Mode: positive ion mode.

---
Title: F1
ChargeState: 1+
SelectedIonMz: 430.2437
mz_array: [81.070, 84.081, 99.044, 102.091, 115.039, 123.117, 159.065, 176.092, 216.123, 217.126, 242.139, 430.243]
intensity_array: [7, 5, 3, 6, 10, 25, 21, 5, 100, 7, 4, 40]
The ion is C21H36NO8+. Eluted at 198 s.
Peaks:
m/z 81.070 C6H9+
m/z 84.081 C5H10N+
m/z 102.091 C5H12NO+
m/z 115.039 C5H7O3+
m/z 123.117 C9H15+
m/z 159.065 C7H11O4+
m/z 176.092 C7H14NO4+
m/z 216.123 C10H18NO4+
m/z 242.139 C12H20NO4+
m/z 430.243 C21H36NO8+ precursor

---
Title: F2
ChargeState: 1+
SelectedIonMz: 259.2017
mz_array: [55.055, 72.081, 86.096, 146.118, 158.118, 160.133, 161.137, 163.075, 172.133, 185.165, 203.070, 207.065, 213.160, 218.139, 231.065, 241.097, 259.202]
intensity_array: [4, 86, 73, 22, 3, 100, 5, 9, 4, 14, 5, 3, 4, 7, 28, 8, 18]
Ion C13H27N2O3+, likely [M+H]+ of C13H26N2O3; structure open. Eluted at 204 s.
Candidates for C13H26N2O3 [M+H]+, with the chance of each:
CCOC(=O)C(NC(=O)C(N)C(C)C)C(C)CC (in silico), p=0.13
none of these, p=0.87
Peaks:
m/z 55.055 C4H7+
m/z 72.081 C4H10N+
m/z 86.096 C5H12N+
m/z 146.118 C7H16NO2+
m/z 160.133 C8H18NO2+ loss of C5H9NO
m/z 185.165 C10H21N2O+ loss of C3H6O2
m/z 259.202 C13H27N2O3+ precursor

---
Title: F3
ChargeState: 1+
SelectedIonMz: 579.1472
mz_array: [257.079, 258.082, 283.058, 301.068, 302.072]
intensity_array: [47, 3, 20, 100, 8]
The ion is C28H28NaO12+. Eluted at 209 s.
Peaks:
m/z 257.079 C13H14NaO4+
m/z 283.058 C14H12NaO5+
m/z 301.068 C14H14NaO6+

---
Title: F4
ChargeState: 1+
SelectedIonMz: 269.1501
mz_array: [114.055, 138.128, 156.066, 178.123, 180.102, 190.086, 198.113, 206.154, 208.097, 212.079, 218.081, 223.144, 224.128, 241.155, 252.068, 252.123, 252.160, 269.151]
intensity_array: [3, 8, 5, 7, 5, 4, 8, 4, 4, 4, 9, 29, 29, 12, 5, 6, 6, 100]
Best ion formula, uncertain: C13H21N2O4+. Eluted at 201 s.
Peaks:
m/z 114.055 C5H8NO2+
m/z 138.128 C9H16N+
m/z 156.066 C7H10NO3+
m/z 178.123 C11H16NO+ loss of C2H5NO3
m/z 180.102 C10H14NO2+ loss of C3H7NO2
m/z 190.086 C11H12NO2+ loss of C2H9NO2
m/z 198.113 C10H16NO3+ loss of C3H5NO
m/z 208.097 C11H14NO3+ loss of C2H7NO
m/z 212.079 C9H12N2O4+•
m/z 223.144 C12H19N2O2+ loss of CH2O2
m/z 224.128 C12H18NO3+ loss of CH3NO
m/z 241.155 C12H21N2O3+ loss of CO
m/z 252.123 C13H18NO4+ loss of NH3
m/z 269.151 C13H21N2O4+ precursor

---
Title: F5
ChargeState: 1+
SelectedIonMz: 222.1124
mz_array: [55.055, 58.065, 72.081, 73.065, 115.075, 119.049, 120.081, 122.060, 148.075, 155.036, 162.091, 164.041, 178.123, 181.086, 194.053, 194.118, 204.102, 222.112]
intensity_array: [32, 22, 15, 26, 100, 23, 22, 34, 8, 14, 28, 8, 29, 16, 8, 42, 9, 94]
The ion is C12H16NO3+. Eluted at 211 s.
Peaks:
m/z 55.055 C4H7+
m/z 58.065 C3H8N+
m/z 72.081 C4H10N+
m/z 73.065 C4H9O+
m/z 115.075 C6H11O2+
m/z 119.049 C8H7O+
m/z 120.081 C8H10N+
m/z 122.060 C7H8NO+
m/z 148.075 C9H10NO+ loss of C3H6O2
m/z 162.091 C10H12NO+ loss of C2H4O2
m/z 178.123 C11H16NO+ loss of CO2
m/z 181.086 C10H13O3+ loss of C2H3N
m/z 194.118 C11H16NO2+ loss of CO
m/z 204.102 C12H14NO2+ loss of H2O
m/z 222.112 C12H16NO3+ precursor

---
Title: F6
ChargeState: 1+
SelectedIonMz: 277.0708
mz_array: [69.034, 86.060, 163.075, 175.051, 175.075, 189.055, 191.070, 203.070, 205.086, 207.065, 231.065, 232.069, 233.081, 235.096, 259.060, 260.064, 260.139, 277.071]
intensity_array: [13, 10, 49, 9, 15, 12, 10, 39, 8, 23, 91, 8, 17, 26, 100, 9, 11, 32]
The ion is C14H13O6+. Eluted at 204 s.
Peaks:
m/z 69.034 C4H5O+
m/z 163.075 C10H11O2+
m/z 175.075 C11H11O2+
m/z 189.055 C11H9O3+ loss of C3H4O3
m/z 191.070 C11H11O3+ loss of C3H2O3
m/z 203.070 C12H11O3+ loss of C2H2O3
m/z 205.086 C12H13O3+ loss of C2O3
m/z 207.065 C11H11O4+ loss of C3H2O2
m/z 231.065 C13H11O4+ loss of CH2O2
m/z 233.081 C13H13O4+ loss of CO2
m/z 259.060 C14H11O5+ loss of H2O
m/z 277.071 C14H13O6+ precursor

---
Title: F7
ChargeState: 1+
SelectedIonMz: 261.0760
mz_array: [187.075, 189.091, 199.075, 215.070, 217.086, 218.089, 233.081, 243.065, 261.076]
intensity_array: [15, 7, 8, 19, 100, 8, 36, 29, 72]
The ion is C14H13O5+. May be an in-source fragment. Eluted at 206 s.
Peaks:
m/z 187.075 C12H11O2+ loss of C2H2O3
m/z 189.091 C12H13O2+ loss of C2O3
m/z 199.075 C13H11O2+ loss of CH2O3
m/z 215.070 C13H11O3+ loss of CH2O2
m/z 217.086 C13H13O3+ loss of CO2
m/z 233.081 C13H13O4+ loss of CO
m/z 243.065 C14H11O4+ loss of H2O
m/z 261.076 C14H13O5+ precursor

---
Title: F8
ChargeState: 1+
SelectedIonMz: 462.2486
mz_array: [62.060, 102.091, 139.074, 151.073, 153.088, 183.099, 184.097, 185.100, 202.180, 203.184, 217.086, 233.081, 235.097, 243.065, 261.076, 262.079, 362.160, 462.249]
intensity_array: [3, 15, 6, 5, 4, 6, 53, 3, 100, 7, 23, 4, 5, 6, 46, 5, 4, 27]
No confident match or formula. Eluted at 208 s.

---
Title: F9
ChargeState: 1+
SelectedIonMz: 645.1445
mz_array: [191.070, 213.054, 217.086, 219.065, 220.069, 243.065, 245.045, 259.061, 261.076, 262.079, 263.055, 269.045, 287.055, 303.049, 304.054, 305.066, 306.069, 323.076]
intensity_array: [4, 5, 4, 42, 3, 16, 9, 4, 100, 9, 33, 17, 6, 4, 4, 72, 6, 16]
The ion is C30H29O16+. Eluted at 213 s.
Peaks:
m/z 191.070 C11H11O3+
m/z 213.054 C13H9O3+
m/z 217.086 C13H13O3+
m/z 219.065 C12H11O4+
m/z 243.065 C14H11O4+
m/z 245.045 C13H9O5+
m/z 259.061 C14H11O5+
m/z 261.076 C14H13O5+
m/z 263.055 C13H11O6+
m/z 269.045 C15H9O5+
m/z 287.055 C15H11O6+
m/z 303.049 C15H11O7+
m/z 305.066 C15H13O7+
m/z 323.076 C15H15O8+

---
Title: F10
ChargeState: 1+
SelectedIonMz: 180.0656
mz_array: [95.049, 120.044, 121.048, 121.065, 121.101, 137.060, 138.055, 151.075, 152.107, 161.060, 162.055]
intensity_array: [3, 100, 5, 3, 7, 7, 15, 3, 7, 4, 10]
Ion C9H10NO3+, likely [M+H]+ of C9H9NO3; structure open. Eluted at 205 s.
Candidates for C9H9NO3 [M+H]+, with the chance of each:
N-Acetylanthranilic acid, CC(=O)Nc1ccccc1C(=O)O, p=0.52
1-(3-hydroxy-3H-2,1-benzoxazol-1-yl)ethanone, CC(=O)N1OC(O)c2ccccc21, p=0.07
none of these, p=0.41
Peaks:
m/z 120.044 C7H6NO+ loss of C2H4O2
m/z 137.060 C8H9O2+ loss of HNCO
m/z 138.055 C7H8NO2+ loss of C2H2O
m/z 162.055 C9H8NO2+ loss of H2O

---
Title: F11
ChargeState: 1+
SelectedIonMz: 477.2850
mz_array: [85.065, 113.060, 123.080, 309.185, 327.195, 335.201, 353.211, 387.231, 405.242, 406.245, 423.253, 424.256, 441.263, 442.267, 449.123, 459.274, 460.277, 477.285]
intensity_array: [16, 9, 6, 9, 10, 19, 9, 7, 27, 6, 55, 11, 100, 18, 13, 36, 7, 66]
The ion is C27H41O7+. Eluted at 214 s.
Peaks:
m/z 85.065 C5H9O+
m/z 113.060 C6H9O2+
m/z 123.080 C8H11O+
m/z 327.195 C21H27O3+
m/z 387.231 C27H31O2+ loss of H10O5
m/z 405.242 C27H33O3+ loss of H8O4
m/z 423.253 C27H35O4+ loss of 3 H2O
m/z 441.263 C27H37O5+ loss of 2 H2O
m/z 459.274 C27H39O6+ loss of H2O
m/z 477.285 C27H41O7+ precursor

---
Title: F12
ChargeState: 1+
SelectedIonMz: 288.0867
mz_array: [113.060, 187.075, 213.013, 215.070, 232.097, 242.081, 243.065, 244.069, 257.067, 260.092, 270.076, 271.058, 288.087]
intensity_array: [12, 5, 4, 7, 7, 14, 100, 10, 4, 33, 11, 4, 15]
Ion C15H14NO5+, likely [M+H]+ of C15H13NO5; structure open. Eluted at 207 s.
Peaks:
m/z 113.060 C6H9O2+
m/z 187.075 C12H11O2+
m/z 215.070 C13H11O3+ loss of C2H3NO2
m/z 232.097 C13H14NO3+ loss of C2O2
m/z 242.081 C14H12NO3+ loss of CH2O2
m/z 243.065 C14H11O4+ loss of CH3NO
m/z 260.092 C14H14NO4+ loss of CO
m/z 270.076 C15H12NO4+ loss of H2O
m/z 288.087 C15H14NO5+ precursor

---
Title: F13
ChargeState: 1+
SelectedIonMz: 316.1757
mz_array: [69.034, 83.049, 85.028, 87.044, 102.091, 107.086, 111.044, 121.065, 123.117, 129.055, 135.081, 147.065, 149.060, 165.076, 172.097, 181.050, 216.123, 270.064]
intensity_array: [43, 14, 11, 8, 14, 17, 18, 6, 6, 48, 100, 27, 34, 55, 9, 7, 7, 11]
The ion is C15H26NO6+. Eluted at 199 s.
Peaks:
m/z 69.034 C4H5O+
m/z 83.049 C5H7O+
m/z 85.028 C4H5O2+
m/z 87.044 C4H7O2+
m/z 107.086 C8H11+
m/z 111.044 C6H7O2+
m/z 121.065 C8H9O+
m/z 123.117 C9H15+
m/z 129.055 C6H9O3+
m/z 135.081 C9H11O+
m/z 147.065 C6H11O4+
m/z 149.060 C9H9O2+
m/z 165.076 C6H13O5+
m/z 172.097 C8H14NO3+
m/z 216.123 C10H18NO4+

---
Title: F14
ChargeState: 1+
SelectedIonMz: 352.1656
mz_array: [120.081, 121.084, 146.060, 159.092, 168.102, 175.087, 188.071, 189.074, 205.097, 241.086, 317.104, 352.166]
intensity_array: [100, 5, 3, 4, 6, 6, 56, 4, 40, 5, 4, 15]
H-phe-trp-oh, C20H21N3O3, [M+H]+, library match (level 2). SMILES c1cccc(CC(N)C(=O)NC(Cc2c[nH]c3ccccc23)C(=O)O)c1. Eluted at 197 s.
Peaks:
m/z 120.081 C8H10N+ phenylalanine immonium
m/z 146.060 C9H8NO+
m/z 159.092 C10H11N2+ tryptophan immonium
m/z 175.087 C10H11N2O+
m/z 188.071 C11H10NO2+
m/z 205.097 C11H13N2O2+
m/z 352.166 C20H22N3O3+ precursor

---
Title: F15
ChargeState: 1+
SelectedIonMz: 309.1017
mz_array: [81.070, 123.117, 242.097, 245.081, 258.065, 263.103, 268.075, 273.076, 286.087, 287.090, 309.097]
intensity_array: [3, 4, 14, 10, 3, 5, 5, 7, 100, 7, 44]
Unknown. Eluted at 198 s.

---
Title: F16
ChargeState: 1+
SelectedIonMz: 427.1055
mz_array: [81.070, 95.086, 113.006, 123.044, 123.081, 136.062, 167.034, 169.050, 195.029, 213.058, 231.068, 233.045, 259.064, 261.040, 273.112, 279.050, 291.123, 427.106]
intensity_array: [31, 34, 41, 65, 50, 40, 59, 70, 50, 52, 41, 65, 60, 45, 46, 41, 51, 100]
Level 4: C19H23O9S+. Eluted at 202 s.
Peaks:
m/z 81.070 C6H9+
m/z 95.086 C7H11+
m/z 113.006 C5H5OS+
m/z 123.044 C7H7O2+
m/z 123.081 C8H11O+
m/z 167.034 C8H7O4+
m/z 169.050 C8H9O4+
m/z 195.029 C9H7O5+
m/z 213.058 C10H13O3S+
m/z 231.068 C10H15O4S+
m/z 233.045 C12H9O5+
m/z 259.064 C11H15O5S+
m/z 261.040 C13H9O6+
m/z 273.112 C16H17O4+
m/z 279.050 C13H11O7+
m/z 291.123 C16H19O5+
m/z 427.106 C19H23O9S+ precursor

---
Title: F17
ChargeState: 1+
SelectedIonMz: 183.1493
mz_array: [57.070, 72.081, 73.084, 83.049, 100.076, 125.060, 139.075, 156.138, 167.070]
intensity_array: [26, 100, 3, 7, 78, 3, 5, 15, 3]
The ion is C10H19N2O+. Eluted at 212 s.
Peaks:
m/z 57.070 C4H9+
m/z 72.081 C4H10N+
m/z 83.049 C5H7O+
m/z 100.076 C5H10NO+ loss of C5H9N
m/z 156.138 C9H18NO+ loss of HCN

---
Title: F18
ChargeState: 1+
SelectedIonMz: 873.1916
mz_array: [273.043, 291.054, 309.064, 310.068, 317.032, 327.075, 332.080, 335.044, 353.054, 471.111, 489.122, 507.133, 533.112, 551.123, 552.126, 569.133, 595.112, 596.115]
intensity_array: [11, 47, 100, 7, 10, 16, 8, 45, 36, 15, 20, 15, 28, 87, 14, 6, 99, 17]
Unknown. Eluted at 210 s.

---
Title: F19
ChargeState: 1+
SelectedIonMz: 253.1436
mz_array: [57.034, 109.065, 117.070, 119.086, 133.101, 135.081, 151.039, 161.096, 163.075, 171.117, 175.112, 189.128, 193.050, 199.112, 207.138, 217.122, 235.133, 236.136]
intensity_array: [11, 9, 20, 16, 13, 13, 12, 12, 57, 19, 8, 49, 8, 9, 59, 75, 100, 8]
Ion C14H21O4+, likely [M+H]+ of C14H20O4; structure open. Eluted at 207 s.
Peaks:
m/z 57.034 C3H5O+
m/z 109.065 C7H9O+
m/z 117.070 C9H9+
m/z 119.086 C9H11+
m/z 133.101 C10H13+
m/z 135.081 C9H11O+
m/z 151.039 C8H7O3+
m/z 161.096 C11H13O+ loss of C3H8O3
m/z 163.075 C10H11O2+ loss of C4H10O2
m/z 171.117 C13H15+ loss of CH6O4
m/z 175.112 C12H15O+ loss of C2H6O3
m/z 189.128 C13H17O+ loss of CH2O2 + H2O
m/z 199.112 C14H15O+ loss of 3 H2O
m/z 207.138 C13H19O2+ loss of CH2O2
m/z 217.122 C14H17O2+ loss of 2 H2O
m/z 235.133 C14H19O3+ loss of H2O

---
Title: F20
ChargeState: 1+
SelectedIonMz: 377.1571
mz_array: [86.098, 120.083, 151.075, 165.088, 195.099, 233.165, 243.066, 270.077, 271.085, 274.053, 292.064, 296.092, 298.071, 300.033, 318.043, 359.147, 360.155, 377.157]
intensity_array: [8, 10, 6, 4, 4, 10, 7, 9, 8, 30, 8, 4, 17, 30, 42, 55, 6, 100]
No confident match or formula. Eluted at 202 s.

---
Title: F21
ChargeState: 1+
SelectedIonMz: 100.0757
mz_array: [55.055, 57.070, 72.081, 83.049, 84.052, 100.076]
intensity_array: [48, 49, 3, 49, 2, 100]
The ion is C5H10NO+. Eluted at 211 s.
Peaks:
m/z 55.055 C4H7+ loss of CH3NO
m/z 57.070 C4H9+ loss of HNCO
m/z 72.081 C4H10N+ loss of CO
m/z 83.049 C5H7O+ loss of NH3
m/z 100.076 C5H10NO+ precursor

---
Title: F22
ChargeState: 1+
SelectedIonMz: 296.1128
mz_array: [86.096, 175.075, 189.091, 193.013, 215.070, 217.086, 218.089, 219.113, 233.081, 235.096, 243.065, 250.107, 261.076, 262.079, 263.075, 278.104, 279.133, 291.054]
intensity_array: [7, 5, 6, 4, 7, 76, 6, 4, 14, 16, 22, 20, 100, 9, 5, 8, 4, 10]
The ion is C14H18NO6+. Eluted at 209 s.
Peaks:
m/z 175.075 C11H11O2+
m/z 189.091 C12H13O2+
m/z 193.013 C9H5O5+
m/z 215.070 C13H11O3+ loss of CH7NO3
m/z 217.086 C13H13O3+ loss of CH5NO3
m/z 233.081 C13H13O4+ loss of CH5NO2
m/z 235.096 C13H15O4+ loss of CH3NO2
m/z 243.065 C14H11O4+ loss of 2 H2O + NH3
m/z 250.107 C13H16NO4+ loss of CH2O2
m/z 261.076 C14H13O5+ loss of H2O + NH3

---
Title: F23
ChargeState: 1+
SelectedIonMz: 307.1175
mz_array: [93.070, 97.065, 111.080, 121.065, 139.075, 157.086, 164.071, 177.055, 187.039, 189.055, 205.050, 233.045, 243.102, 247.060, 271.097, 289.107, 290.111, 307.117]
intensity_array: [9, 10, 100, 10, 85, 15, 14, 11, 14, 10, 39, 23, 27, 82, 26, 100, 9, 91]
The ion is C16H19O6+. Eluted at 200 s.
Peaks:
m/z 93.070 C7H9+
m/z 97.065 C6H9O+
m/z 111.080 C7H11O+
m/z 121.065 C8H9O+
m/z 139.075 C8H11O2+
m/z 157.086 C8H13O3+
m/z 177.055 C10H9O3+
m/z 187.039 C11H7O3+
m/z 189.055 C11H9O3+
m/z 205.050 C11H9O4+
m/z 233.045 C12H9O5+ loss of C4H10O
m/z 243.102 C15H15O3+ loss of CH2O2 + H2O
m/z 247.060 C13H11O5+ loss of C3H8O
m/z 271.097 C16H15O4+ loss of 2 H2O
m/z 289.107 C16H17O5+ loss of H2O
m/z 307.117 C16H19O6+ precursor

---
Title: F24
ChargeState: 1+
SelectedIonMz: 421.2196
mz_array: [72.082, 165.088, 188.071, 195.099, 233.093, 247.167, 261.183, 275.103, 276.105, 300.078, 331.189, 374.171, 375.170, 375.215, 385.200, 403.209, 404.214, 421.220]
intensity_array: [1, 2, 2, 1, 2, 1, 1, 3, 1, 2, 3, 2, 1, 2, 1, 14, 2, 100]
Ion C21H34NaO7+, likely [M+Na]+ of C21H34O7; structure open. Eluted at 207 s.
Peaks:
m/z 165.088 C8H14NaO2+
m/z 195.099 C9H16NaO3+
m/z 247.167 C14H24NaO2+
m/z 261.183 C15H26NaO2+
m/z 331.189 C18H28NaO4+ loss of C3H6O3
m/z 375.215 C20H32NaO5+ loss of CH2O2
m/z 403.209 C21H32NaO6+ loss of H2O
m/z 421.220 C21H34NaO7+ precursor

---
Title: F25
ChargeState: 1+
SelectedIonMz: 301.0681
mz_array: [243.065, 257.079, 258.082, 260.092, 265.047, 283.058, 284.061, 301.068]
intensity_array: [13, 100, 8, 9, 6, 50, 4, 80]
Ion C14H14NaO6+, likely [M+Na]+ of C14H14O6; structure open. Eluted at 208 s.
Candidates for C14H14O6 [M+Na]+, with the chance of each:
Alternarienonic acid, COc1cc(O)c(C(=O)O)c(C2=C(C)CC(O)C2=O)c1, p=0.12
COc1cc(O)c2c(c1)C(C(=O)O)=C(C)CC(O)C2=O, p=0.03
none of these, p=0.85
Peaks:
m/z 243.065 C14H11O4+ loss of H3NaO2
m/z 257.079 C13H14NaO4+ loss of CO2
m/z 283.058 C14H12NaO5+ loss of H2O
m/z 301.068 C14H14NaO6+ precursor

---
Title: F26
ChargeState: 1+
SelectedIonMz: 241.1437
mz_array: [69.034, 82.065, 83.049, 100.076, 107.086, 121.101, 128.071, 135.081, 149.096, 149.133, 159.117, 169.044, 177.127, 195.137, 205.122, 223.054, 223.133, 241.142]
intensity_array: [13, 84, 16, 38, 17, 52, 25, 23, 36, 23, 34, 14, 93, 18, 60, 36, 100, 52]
Ion C13H21O4+, likely [M+H]+ of C13H20O4; structure open. Eluted at 199 s.
Peaks:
m/z 69.034 C4H5O+
m/z 83.049 C5H7O+
m/z 107.086 C8H11+
m/z 121.101 C9H13+
m/z 135.081 C9H11O+
m/z 149.096 C10H13O+ loss of C3H8O3
m/z 149.133 C11H17+ loss of C2H4O4
m/z 159.117 C12H15+ loss of CH6O4
m/z 177.127 C12H17O+ loss of CH2O2 + H2O
m/z 195.137 C12H19O2+ loss of CH2O2
m/z 205.122 C13H17O2+ loss of 2 H2O
m/z 223.133 C13H19O3+ loss of H2O
m/z 241.142 C13H21O4+ precursor

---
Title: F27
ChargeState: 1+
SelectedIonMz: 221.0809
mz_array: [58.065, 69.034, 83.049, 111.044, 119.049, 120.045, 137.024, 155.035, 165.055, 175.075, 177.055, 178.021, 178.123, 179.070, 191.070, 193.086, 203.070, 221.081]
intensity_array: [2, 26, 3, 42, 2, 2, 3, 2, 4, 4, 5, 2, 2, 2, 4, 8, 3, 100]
The ion is C12H13O4+. Eluted at 203 s.
Peaks:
m/z 69.034 C4H5O+
m/z 83.049 C5H7O+
m/z 111.044 C6H7O2+
m/z 119.049 C8H7O+
m/z 137.024 C7H5O3+ loss of C5H8O
m/z 155.035 C7H7O4+ loss of C5H6
m/z 165.055 C9H9O3+ loss of C3H4O
m/z 175.075 C11H11O2+ loss of CH2O2
m/z 177.055 C10H9O3+ loss of C2H4O
m/z 179.070 C10H11O3+ loss of C2H2O
m/z 191.070 C11H11O3+ loss of CH2O
m/z 193.086 C11H13O3+ loss of CO
m/z 203.070 C12H11O3+ loss of H2O
m/z 221.081 C12H13O4+ precursor

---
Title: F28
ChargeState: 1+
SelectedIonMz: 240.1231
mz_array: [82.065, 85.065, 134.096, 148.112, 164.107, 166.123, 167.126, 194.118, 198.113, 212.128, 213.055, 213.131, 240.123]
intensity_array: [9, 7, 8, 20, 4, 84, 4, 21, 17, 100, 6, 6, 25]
The ion is C12H18NO4+. Eluted at 212 s.
Peaks:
m/z 82.065 C5H8N+
m/z 85.065 C5H9O+
m/z 134.096 C9H12N+
m/z 148.112 C10H14N+ loss of C2H4O4
m/z 166.123 C10H16NO+ loss of C2H2O3
m/z 194.118 C11H16NO2+ loss of CH2O2
m/z 198.113 C10H16NO3+ loss of C2H2O
m/z 212.128 C11H18NO3+ loss of CO
m/z 240.123 C12H18NO4+ precursor

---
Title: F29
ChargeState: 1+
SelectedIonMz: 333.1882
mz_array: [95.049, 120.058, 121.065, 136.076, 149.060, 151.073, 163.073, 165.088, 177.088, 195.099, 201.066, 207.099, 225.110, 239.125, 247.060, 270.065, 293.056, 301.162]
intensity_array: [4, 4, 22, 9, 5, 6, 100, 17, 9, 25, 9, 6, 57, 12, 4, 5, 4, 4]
Ion C12H25N6O5+, likely [M+H]+ of C12H24N6O5; structure open. Eluted at 199 s.
Candidates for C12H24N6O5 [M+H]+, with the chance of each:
COCN(COC)c1nc(NCO)nc(N(COC)COC)n1, p=0.47
COCNc1nc(N(CO)COC)nc(N(COC)COC)n1, p=0.30
none of these, p=0.23
Peaks:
m/z 121.065 C8H9O+
m/z 136.076 C8H10NO+
m/z 163.073 C6H7N6+
m/z 165.088 C6H9N6+
m/z 177.088 C7H9N6+
m/z 239.125 C9H15N6O2+ loss of C3H10O3
m/z 301.162 C11H21N6O4+ loss of CH4O

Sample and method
Organism: Alternaria
Mass spectrometer: Q Exactive
Preparation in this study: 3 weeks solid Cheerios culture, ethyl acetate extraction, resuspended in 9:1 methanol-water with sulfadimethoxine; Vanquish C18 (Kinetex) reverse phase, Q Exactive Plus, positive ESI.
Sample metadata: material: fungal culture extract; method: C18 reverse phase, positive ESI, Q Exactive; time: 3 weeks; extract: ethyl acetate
Study: Chemical and Genetic Fungal Diversity
